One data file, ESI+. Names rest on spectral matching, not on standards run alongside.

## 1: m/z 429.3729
strong (>30%): 165.0912 [C10H13O2+] 429.3725 [C29H49O2+ (precursor)]
medium (5-30%): 163.1119 [C11H15O+] 205.1224 [C13H17O2+] 191.1068 [C12H15O2+] 177.0911 [C11H13O2+] 149.0963 [C10H13O+] 175.1119 [C12H15O+] 219.1382 [C14H19O2+] 85.1012 [C6H13+]
weak (<5%): 95.0856 [C7H11+] 109.1013 [C8H13+] 81.0701 187.1109 201.1273 137.0963 401.3399 233.1539
Identity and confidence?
Ion formula C29H49O2+; adduct and structure open. Likely class: Prenol lipids. Estimated probability 0.99. Elutes at 11.0 min.

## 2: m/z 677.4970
strong (>30%): 677.4963 [C38H70NaO8+ (precursor)]
medium (5-30%): 381.2255 437.2897 97.1014 [C7H13+] 111.1167 [C8H15+] 85.1014 [C6H13+] 141.0159 [C4H6NaO4+] 83.0857 [C6H11+] 113.0962 [C7H13O+] 185.1905 [C12H25O+] 297.2796 [C19H37O2+] 241.2173 [C15H29O2+]
weak (<5%): 91.9033 95.0859 [C7H11+] 207.7710 466.2732 547.3979 [C31H56NaO6+ (C7H14O2 lost)] 298.2646
Annotation?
Likely formula C38H70O8 ([M+Na]+, ion C38H70NaO8+). Likely class: Carboxylic acids and derivatives. Estimated probability 0.95. Elutes at 11.1 min.

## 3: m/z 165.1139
strong (>30%): 148.0871 [C8H10N3+ (NH3 lost)] 107.0605 [C6H7N2+ (C2H6N2 lost)] 165.1139 [C8H13N4+ (precursor)] 124.0871 [C6H10N3+ (C2H3N lost)]
medium (5-30%): 83.0606 [C4H7N2+ (C4H6N2 lost)] 101.0253
weak (<5%): 100.0244 119.0362 123.0917 118.0350
Best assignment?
Ion formula C8H13N4+; adduct and structure open. Estimated probability 1.00. Elutes at 13.7 min.

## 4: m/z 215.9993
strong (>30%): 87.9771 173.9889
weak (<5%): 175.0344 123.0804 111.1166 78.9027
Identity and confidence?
No confident match or formula. Elutes at 11.9 min.

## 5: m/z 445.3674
strong (>30%): 139.0755 [C8H11O2+] 83.0857 [C6H11+] 95.0856 [C7H11+] 81.0701 [C6H9+] 97.1012 [C7H13+]
medium (5-30%): 109.1011 [C8H13+] 307.2991 [C21H39O+ (C8H10O2 lost)] 165.0911 [C10H13O2+] 107.0856 [C8H11+] 93.0700 [C7H9+] 111.1172 [C8H15+] 149.1321 [C11H17+] 135.1171 [C10H15+] 445.3633 [C29H49O3+ (precursor)] 121.1013 [C9H13+] 123.1168 [C9H15+] 163.1483 [C12H19+] 85.1014 [C6H13+]
Annotation?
Ion formula C29H49O3+; adduct and structure open. Estimated probability 0.98. Elutes at 11.1 min.
Chance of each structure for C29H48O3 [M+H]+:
  Cc1c(C)c2c(c(C=O)c1O)CCC(C)(CCCC(C)CCCC(C)CCCC(C)C)O2 8%
  CC(=CCC1=C(C)C(=O)C2(C)OC2(C)C1=O)CCCC(C)CCCC(C)CCCC(C)C 4%
  other 88%

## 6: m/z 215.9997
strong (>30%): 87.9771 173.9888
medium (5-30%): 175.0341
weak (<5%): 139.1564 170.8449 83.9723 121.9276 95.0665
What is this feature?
Unassigned. Elutes at 13.2 min.

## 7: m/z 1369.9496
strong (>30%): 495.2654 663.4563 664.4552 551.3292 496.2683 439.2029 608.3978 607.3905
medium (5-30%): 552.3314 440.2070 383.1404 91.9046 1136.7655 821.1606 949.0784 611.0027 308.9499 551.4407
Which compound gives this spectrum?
Not annotated. Elutes at 11.8 min.

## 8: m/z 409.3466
strong (>30%): 409.3469 [C29H45O+ (precursor)]
medium (5-30%): 83.0857 [C6H11+] 81.0701 [C6H9+]
weak (<5%): 107.0492 [C7H7O+] 97.1014 [C7H13+] 157.1014 [C12H13+] 79.0545 [C6H7+] 271.2057 [C19H27O+ (C10H18 lost)] 95.0856 [C7H11+] 107.0855 [C8H11+] 93.0699 [C7H9+] 133.1011 [C10H13+] 109.1010 [C8H13+] 189.1636 [C14H21+] 145.1012 [C11H13+] 121.1013 [C9H13+] 253.1959 [C19H25+ (C10H20O lost)] 147.1169 [C11H15+]
Annotation?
Ion formula C29H45O+; adduct and structure open. Estimated probability 1.00. Elutes at 10.9 min.

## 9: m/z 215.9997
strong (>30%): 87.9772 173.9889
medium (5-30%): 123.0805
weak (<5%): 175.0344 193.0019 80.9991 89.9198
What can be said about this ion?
Not annotated. Elutes at 12.5 min.

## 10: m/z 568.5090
strong (>30%): 81.0701 [C6H9+] 95.0856 [C7H11+] 121.1013 [C9H13+] 109.1014 [C8H13+] 107.0857 [C8H11+] 93.0700 [C7H9+] 149.1327 [C11H17+] 119.0858 [C9H11+] 133.1012 [C10H13+] 135.1170 [C10H15+] 123.1169 [C9H15+] 147.1169 [C11H15+] 161.1326 [C12H17+]
medium (5-30%): 159.1172 [C12H15+] 105.0699 [C8H9+] 175.1486 [C13H19+] 189.1639 [C14H21+] 173.1324 [C13H17+]
What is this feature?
Ion formula probably C38H66NO2+. Estimated probability 0.81. Elutes at 10.9 min.

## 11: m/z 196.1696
strong (>30%): 196.1698 [C12H22NO+ (precursor)] 155.1432 [C10H19O+ (C2H3N lost)] 99.0806 [C6H11O+ (C6H11N lost)]
medium (5-30%): 85.0650 [C5H9O+ (C7H13N lost)] 137.1074 95.0856 [C7H11+ (C5H11NO lost)] 137.1325 [C10H17+ (C2H5NO lost)] 154.1591 [C10H20N+ (C2H2O lost)] 83.0857 [C6H11+ (C6H11NO lost)] 81.0702 [C6H9+ (C6H13NO lost)]
weak (<5%): 136.1122 [C9H14N+ (C3H8O lost)] 136.0870 137.0822 125.9642 95.0605 137.0711 149.9616 96.0809 [C6H10N+ (C6H12O lost)]
Identity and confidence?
Ion formula C12H22NO+; adduct and structure open. Estimated probability 0.93. Elutes at 13.7 min.

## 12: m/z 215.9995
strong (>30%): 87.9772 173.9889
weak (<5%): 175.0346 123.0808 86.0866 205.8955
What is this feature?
No annotation. Elutes at 12.6 min.

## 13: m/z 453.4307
strong (>30%): 123.1169 [C9H15+] 141.1274 [C9H17O+] 121.1012 [C9H13+] 95.0856 [C7H11+]
medium (5-30%): 109.1013 [C8H13+] 435.4204 [C29H55O2+ (H2O lost)] 97.1013 [C7H13+] 191.1798 [C14H23+] 81.0701 [C6H9+] 151.1485 [C11H19+] 83.0857 [C6H11+] 111.1167 [C8H15+] 85.1013 [C6H13+] 107.0854 [C8H11+] 135.1168 [C10H15+] 85.0649 [C5H9O+] 127.1118 [C8H15O+] 149.1326 [C11H17+]
Identity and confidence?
Likely formula C29H56O3 ([M+H]+, ion C29H57O3+). Estimated probability 0.85. Elutes at 12.0 min.
Chance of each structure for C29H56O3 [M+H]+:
  15-hydroxypentadecyl (Z)-tetradec-9-enoate, CCCCC=CCCCCCCCC(=O)OCCCCCCCCCCCCCCCO 22%
  13-hydroxytridecyl (Z)-hexadec-9-enoate, CCCCCCC=CCCCCCCCC(=O)OCCCCCCCCCCCCCO 12%
  other 66%

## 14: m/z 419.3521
strong (>30%): 167.0704 [C9H11O3+] 139.0754 [C8H11O2+]
medium (5-30%): 177.0913 [C11H13O2+] 419.3519 [C27H47O3+ (precursor)] 191.1067 [C12H15O2+] 401.3416 [C27H45O2+ (H2O lost)] 151.0755 [C9H11O2+]
weak (<5%): 137.0599
Identity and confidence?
Ion formula C27H47O3+; adduct and structure open. Estimated probability 0.99. Elutes at 10.8 min.

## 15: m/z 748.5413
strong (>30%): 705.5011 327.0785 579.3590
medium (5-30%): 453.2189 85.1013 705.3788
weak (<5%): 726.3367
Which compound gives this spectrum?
Unknown. Elutes at 11.3 min.

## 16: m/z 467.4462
strong (>30%): 123.1170 [C9H15+] 141.1275 [C9H17O+] 121.1013 [C9H13+]
medium (5-30%): 109.1014 [C8H13+] 95.0856 [C7H11+] 81.0702 [C6H9+] 449.4348 [C30H57O2+ (H2O lost)] 191.1795 [C14H23+] 151.1483 [C11H19+] 85.1016 [C6H13+] 149.1327 [C11H17+] 83.0858 [C6H11+] 135.1167 [C10H15+] 85.0651 [C5H9O+] 97.1014 [C7H13+] 111.1171 [C8H15+] 127.1119 [C8H15O+] 167.1430 [C11H19O+]
Best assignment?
Ion formula C30H59O3+; adduct and structure open. Estimated probability 0.99. Elutes at 12.6 min.

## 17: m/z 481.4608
strong (>30%): 123.1169 [C9H15+] 141.1275 [C9H17O+] 121.1013 [C9H13+]
medium (5-30%): 109.1014 [C8H13+] 95.0856 [C7H11+] 463.4524 [C31H59O2+ (H2O lost)] 81.0701 [C6H9+] 151.1482 [C11H19+] 191.1797 [C14H23+] 85.1013 [C6H13+] 149.1326 [C11H17+] 85.0649 [C5H9O+] 135.1168 [C10H15+] 139.1118 [C9H15O+] 83.0857 [C6H11+] 197.1536 [C12H21O2+] 167.1434 [C11H19O+] 111.1169 [C8H15+]
Which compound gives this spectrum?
Ion formula C31H61O3+; adduct and structure open. Estimated probability 0.91. Elutes at 11.2 min.

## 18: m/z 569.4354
strong (>30%): 119.0856 [C9H11+] 123.1168 95.0856 [C7H11+] 121.1012 [C9H13+] 133.1012 [C10H13+] 105.0699 [C8H9+] 145.1012 [C11H13+] 81.0701 107.0856 [C8H11+] 157.1013 [C12H13+] 93.0699 [C7H9+] 147.1168 [C11H15+] 109.1012 [C8H13+]
medium (5-30%): 159.1169 [C12H15+] 171.1169 [C13H15+] 161.0962 143.0855 [C11H11+] 177.1638
Annotation?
C40H56O2, [M+H]+: Zeaxanthin or an isomer (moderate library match). CC(C=CC=C(C)C=CC1=C(C)CC(O)CC1(C)C)=CC=CC=C(C)C=CC=C(C)C=CC1=C(C)CC(O)CC1(C)C. Class: Lipids and lipid-like molecules / Prenol lipids. Elutes at 11.4 min.

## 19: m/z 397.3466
strong (>30%): 397.3469 [C28H45O+ (precursor)]
medium (5-30%): 81.0701 [C6H9+]
weak (<5%): 157.1013 [C12H13+] 95.0855 [C7H11+] 107.0491 [C7H7O+] 93.0699 [C7H9+] 83.0857 [C6H11+] 163.1478 [C12H19+] 91.9051 109.1013 [C8H13+] 107.0857 [C8H11+] 123.1167 [C9H15+] 379.3381 [C28H43+ (H2O lost)] 85.1011 [C6H13+] 144.1387 135.1160 [C10H15+] 79.0545 [C6H7+] 137.1316
Annotation?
Likely formula C28H44O ([M+H]+, ion C28H45O+). Estimated probability 0.71. Elutes at 10.8 min.
Chance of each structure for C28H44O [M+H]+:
  campesta-3,5-dien-7-one, CC(C)C(C)CCC(C)C1CCC2C3C(=O)C=C4C=CCCC4(C)C3CCC12C 10%
  other 90%

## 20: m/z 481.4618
strong (>30%): 123.1169 [C9H15+] 141.1275 [C9H17O+] 121.1013 [C9H13+]
medium (5-30%): 463.4503 [C31H59O2+ (H2O lost)] 109.1013 [C8H13+] 191.1797 [C14H23+] 95.0857 [C7H11+] 81.0702 [C6H9+] 97.1014 [C7H13+] 85.1014 [C6H13+] 151.1483 [C11H19+] 149.1326 [C11H17+] 83.0856 [C6H11+] 135.1170 [C10H15+] 111.1170 [C8H15+] 139.1121 [C9H15O+] 85.0649 [C5H9O+] 107.0859 [C8H11+]
Annotation?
Ion formula C31H61O3+; adduct and structure open. Estimated probability 0.91. Elutes at 13.4 min.

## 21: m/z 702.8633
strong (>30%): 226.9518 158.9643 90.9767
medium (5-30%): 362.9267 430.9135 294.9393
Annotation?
Not annotated. Elutes at 13.7 min.

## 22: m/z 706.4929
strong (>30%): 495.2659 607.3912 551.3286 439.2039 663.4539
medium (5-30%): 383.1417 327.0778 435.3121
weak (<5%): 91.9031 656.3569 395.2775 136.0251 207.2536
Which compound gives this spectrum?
No annotation. Elutes at 11.9 min.

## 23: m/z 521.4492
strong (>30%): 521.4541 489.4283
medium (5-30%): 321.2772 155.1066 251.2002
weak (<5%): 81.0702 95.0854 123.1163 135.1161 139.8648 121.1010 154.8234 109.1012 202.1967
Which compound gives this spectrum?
Unassigned. Elutes at 12.6 min.

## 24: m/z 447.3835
strong (>30%): 165.0911 [C10H13O2+]
medium (5-30%): 135.0804 [C9H11O+] 429.3728 [C29H49O2+ (H2O lost)] 163.0755 [C10H11O2+] 447.3838 [C29H51O3+ (precursor)] 107.0855 [C8H11+] 181.0859 [C10H13O3+]
weak (<5%): 205.1224 139.0754 163.1118 149.0961 153.0910 191.1066 177.0910
Which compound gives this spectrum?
Ion formula C29H51O3+; adduct and structure open. Likely class: Prenol lipids. Estimated probability 1.00. Elutes at 10.9 min.

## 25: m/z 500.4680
strong (>30%): 97.1013 [C7H13+] 111.1170 [C8H15+] 83.0857 [C6H11+]
medium (5-30%): 85.1013 [C6H13+] 125.1325 [C9H17+] 139.1480 [C10H19+] 165.0914 [C10H13O2+] 81.0702 [C6H9+]
weak (<5%): 95.0856 90.9768 158.9638 99.1170 109.1014 396.3553 138.1788 214.0904 251.2737
What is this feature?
Ion formula probably C30H62NO4+. Estimated probability 0.83. Elutes at 11.9 min.

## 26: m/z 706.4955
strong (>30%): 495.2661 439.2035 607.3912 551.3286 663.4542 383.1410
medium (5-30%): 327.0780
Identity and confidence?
Unknown. Elutes at 11.7 min.

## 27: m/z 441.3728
strong (>30%): 109.1013 [C8H13+] 441.3716 [C30H49O2+ (precursor)] 95.0856 [C7H11+] 121.1013 [C9H13+] 123.1169 [C9H15+] 135.1171 [C10H15+] 203.1797 [C15H23+] 367.3357 [C27H43+ (C3H6O2 lost)] 149.1324 [C11H17+] 107.0856 [C8H11+] 277.2165 [C18H29O2+ (C12H20 lost)] 147.1171 [C11H15+] 133.1012 [C10H13+] 245.2260 [C18H29+ (C12H20O2 lost)]
medium (5-30%): 205.1950 [C15H25+] 137.1326 [C10H17+] 175.1483 [C13H19+] 161.1328 [C12H17+]
What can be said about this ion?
Ion formula C30H49O2+; adduct and structure open. Likely class: Prenol lipids. Estimated probability 1.00. Elutes at 10.9 min.

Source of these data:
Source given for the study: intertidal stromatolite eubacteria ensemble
Acquired on: Q Exactive
Preparation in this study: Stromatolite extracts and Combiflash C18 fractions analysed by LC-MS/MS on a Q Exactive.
Setting: intertidal pool
Dataset: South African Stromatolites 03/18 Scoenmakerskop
